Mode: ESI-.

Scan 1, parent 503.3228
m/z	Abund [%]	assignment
57.035	100	C3H5O-
59.014	33	C2H3O2-
71.014	5	C3H3O2-
73.029	3
81.035	2
85.030	4
99.045	41	C5H7O2-
101.024	18	C4H5O3-
137.097	1
143.035	1
185.154	1
213.185	1
299.259	4
359.280	21	C20H39O5-
503.322	35	C26H47O9- precursor
Assignment: Tentative composition C26H47O9-. (p = 0.73). CE 27.5.

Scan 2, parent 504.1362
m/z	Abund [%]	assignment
59.014	6	C2H3O2-
71.014	5	C3H3O2-
72.993	3
73.029	1
89.024	5	C3H5O3-
101.024	3
108.045	3
113.024	2
118.030	2
119.035	1
134.025	100	C7H4NO2-
162.020	14
179.056	1
504.135	3	C20H26NO14- precursor
Assignment: [M-H]- of C20H27NO14: DIBOA + O-Hex-Hex, O=C1C(OC2OC(CO)C(OC3OC(CO)C(O)C(O)C3O)C(O)C2O)Oc2ccccc2N1O, or an isomer much like it. Class: Benzoxazines. (p = 0.97). CE 27.5.
Structure candidates for C20H27NO14 [M-H]-, most likely first: DIBOA + O-Hex-Hex, O=C1C(OC2OC(CO)C(OC3OC(CO)C(O)C(O)C3O)C(O)C2O)Oc2ccccc2N1O, p=13% | O=C1C(OC2OC(CO)C(O)C(OC3OC(CO)C(O)C(O)C3O)C2O)Oc2ccccc2N1O (in silico), p=6% | something else, p=81%

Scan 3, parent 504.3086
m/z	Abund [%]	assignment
59.014	1
78.959	7	O3P-
92.124	5
115.989	1
152.996	1
168.043	1
224.073	1
279.233	100	C18H31O2-
Assignment: C25H47NO7P-; most likely C25H48NO7P as [M-H]-. No structure assigned. Class: Glycerophospholipids. (p = 0.99). CE 27.5.
Structure candidates for C25H48NO7P [M-H]-, most likely first: CCCCCC=CCC=CCCCCCCCC(=O)OCC(O)COP(=O)(O)OCCN(C)C (in silico), p=13% | CCCCCC=CCC=CCCCCCCCC(=O)OC(CO)COP(=O)(O)OCCN(C)C, p=13% | something else, p=74%

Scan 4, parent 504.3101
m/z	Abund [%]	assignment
59.014	2
61.988	11
78.959	25	O3P-
89.025	1
116.929	2
140.012	6	C2H7NO4P-
196.038	9	C5H11NO5P-
214.050	1
255.233	7	C16H31O2-
279.234	1
280.236	3
307.265	100	C20H35O2-
308.267	1
338.192	1
423.253	4
504.310	33	C25H47NO7P- precursor
Assignment: Fragments are those of a lysophosphatidylethanolamine. Mass fits LPE 20:2, C25H48NO7P, as [M-H]-. The chain is known only by its carbons and double bonds. CE 27.5.

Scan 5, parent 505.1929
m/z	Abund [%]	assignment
59.014	100	C2H3O2-
71.014	82	C3H3O2-
73.029	17	C3H5O2-
83.014	7	C4H3O2-
85.030	24	C4H5O2-
87.009	8	C3H3O3-
89.024	85	C3H5O3-
99.009	5	C4H3O3-
101.024	58	C4H5O3-
113.024	31	C5H5O3-
116.929	14
119.035	37	C4H7O4-
121.030	8	C7H5O2-
131.035	8	C5H7O4-
133.014	7	C4H5O5-
143.035	7	C6H7O4-
145.087	6	C7H13O3-
161.045	21	C6H9O5-
179.056	60	C6H11O6-
221.067	20	C8H13O7-
445.172	39	C20H29O11-
469.192	12
Assignment: The ion is C22H33O13-. Class: Organooxygen compounds. (p = 1.00). CE 27.5.

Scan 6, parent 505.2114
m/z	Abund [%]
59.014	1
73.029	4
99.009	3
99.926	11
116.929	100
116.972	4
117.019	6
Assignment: No annotation. CE 27.5.

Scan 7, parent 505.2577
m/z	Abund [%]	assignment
78.959	32	O3P-
96.969	3
121.029	9	C7H5O2-
152.996	42	C3H6O5P-
171.007	2
227.033	4
277.217	100	C18H29O2-
278.219	1
413.209	2
505.258	68	C24H42O9P- precursor
Assignment: Fragments are those of a lysophosphatidylglycerol. Mass fits LPG 18:3, C24H43O9P, as [M-H]-. The chain is known only by its carbons and double bonds. CE 27.5.

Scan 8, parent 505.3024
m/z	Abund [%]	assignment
57.034	2
59.014	15	C2H3O2-
61.988	2
71.014	11	C3H3O2-
72.993	4
75.009	13	C2H3O3-
78.959	3
85.030	13	C4H5O2-
87.009	6	C3H3O3-
89.024	3
95.014	4
99.009	7	C4H3O3-
110.985	3
113.024	13	C5H5O3-
117.019	2
167.012	1
249.062	9	C9H13O8-
255.233	100	C16H31O2-
256.237	3
423.252	9
487.295	2
505.302	63	C25H45O10- precursor
Assignment: C25H45O10-; most likely C25H46O10 as [M-H]-. No structure assigned. Class: Fatty Acyls. (p = 0.99). CE 27.5.
Structure candidates for C25H46O10 [M-H]-, most likely first: CCCCCCCCCCCCCCCC(=O)OCC(O)COC1OC(C(=O)O)C(O)C(O)C1O (in silico), p=9% | CCCCCCCCCCCCCCCC(=O)OCC(CO)OC1OC(C(=O)O)C(O)C(O)C1O (in silico), p=5% | something else, p=86%

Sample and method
Study organism: Triticum aestivum
Mass spectrometer: Q Exactive
Project: Reference metabolome of Triticum aestivum, several tissues, redundant spectra removed
